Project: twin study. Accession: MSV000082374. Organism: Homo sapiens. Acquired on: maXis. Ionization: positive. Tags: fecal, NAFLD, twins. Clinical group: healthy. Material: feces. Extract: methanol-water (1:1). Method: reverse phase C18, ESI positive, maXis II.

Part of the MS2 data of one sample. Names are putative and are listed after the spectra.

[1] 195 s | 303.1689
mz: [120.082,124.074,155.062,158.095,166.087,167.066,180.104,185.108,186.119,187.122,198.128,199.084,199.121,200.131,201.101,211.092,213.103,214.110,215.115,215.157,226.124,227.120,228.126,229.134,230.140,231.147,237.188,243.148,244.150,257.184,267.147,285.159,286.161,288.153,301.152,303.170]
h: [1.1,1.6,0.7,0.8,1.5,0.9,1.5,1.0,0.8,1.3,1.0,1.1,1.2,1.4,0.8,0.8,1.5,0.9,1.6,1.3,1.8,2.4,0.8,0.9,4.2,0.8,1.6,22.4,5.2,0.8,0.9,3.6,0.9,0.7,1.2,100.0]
assignment: [null,"C7H10NO+",null,null,"C9H12NO2+",null,null,null,null,"C12H15N2+",null,"C12H11N2O+","C13H15N2+",null,null,null,null,null,"C13H15N2O+ loss of C4H8O2",null,null,null,null,null,null,null,null,"C15H19N2O+ loss of C2H4O2",null,null,"C17H19N2O+ loss of 2 H2O","C17H21N2O2+ loss of H2O",null,null,null,"C17H23N2O3+ (precursor)"]
[2] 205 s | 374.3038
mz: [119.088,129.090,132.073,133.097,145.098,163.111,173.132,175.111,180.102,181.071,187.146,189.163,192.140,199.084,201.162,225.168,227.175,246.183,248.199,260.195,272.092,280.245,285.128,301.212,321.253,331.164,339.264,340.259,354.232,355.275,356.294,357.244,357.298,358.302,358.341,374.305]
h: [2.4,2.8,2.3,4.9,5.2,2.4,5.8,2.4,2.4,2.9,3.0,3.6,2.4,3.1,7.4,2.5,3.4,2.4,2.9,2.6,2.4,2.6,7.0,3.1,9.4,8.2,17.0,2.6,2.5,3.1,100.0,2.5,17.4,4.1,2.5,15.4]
assignment: [null,null,null,null,null,null,"C13H17+",null,null,null,null,null,null,null,"C15H21+",null,null,null,null,null,null,null,null,null,"C24H33+ loss of 2 H2O + NH3",null,"C24H35O+ loss of H2O + NH3",null,null,null,"C24H38NO+ loss of H2O",null,null,null,null,"C24H40NO2+ (precursor)"]
[3] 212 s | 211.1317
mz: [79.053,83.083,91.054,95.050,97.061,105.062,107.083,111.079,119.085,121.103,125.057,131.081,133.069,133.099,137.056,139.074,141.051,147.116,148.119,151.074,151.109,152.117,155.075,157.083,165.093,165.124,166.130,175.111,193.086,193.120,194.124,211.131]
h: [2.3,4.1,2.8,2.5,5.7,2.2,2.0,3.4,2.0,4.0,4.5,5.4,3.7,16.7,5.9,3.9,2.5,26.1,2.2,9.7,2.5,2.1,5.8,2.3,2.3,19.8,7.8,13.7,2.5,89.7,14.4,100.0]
assignment: [null,null,null,null,null,null,null,null,null,null,null,null,null,null,null,"C8H11O2+ loss of C4H8O",null,"C11H15+ loss of CH2O2 + H2O",null,"C9H11O2+ loss of C3H8O",null,null,null,null,null,null,null,"C12H15O+ loss of 2 H2O",null,"C12H17O2+ loss of H2O",null,"C12H19O3+ (precursor)"]

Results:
1 (303.1689): C17H23N2O3+; most likely C17H22N2O3 as [M+H]+. No structure assigned.
Ranked candidates for C17H22N2O3 [M+H]+: 13% CCC1=C(C)C(=O)NC1=Cc1[nH]c(C)c(CCC(=O)O)c1C; 3% CCC1=C(CC)C(=Cc2[nH]cc(CCC(=O)O)c2C)NC1=O; 3% CCC1=C(C)C(=O)NC1=Cc1[nH]c(C)c(CC(=O)OC)c1C; 81% not listed
2 (374.3038): Composition C24H40NO2+; not identified further.
3 (211.1317): Composition C12H19O3+; not identified further.
Ranked candidates for C12H18O3 [M+H]+: 10% Jasmonic acid, CCC=CCC1C(=O)CCC1CC(=O)O; 90% not listed
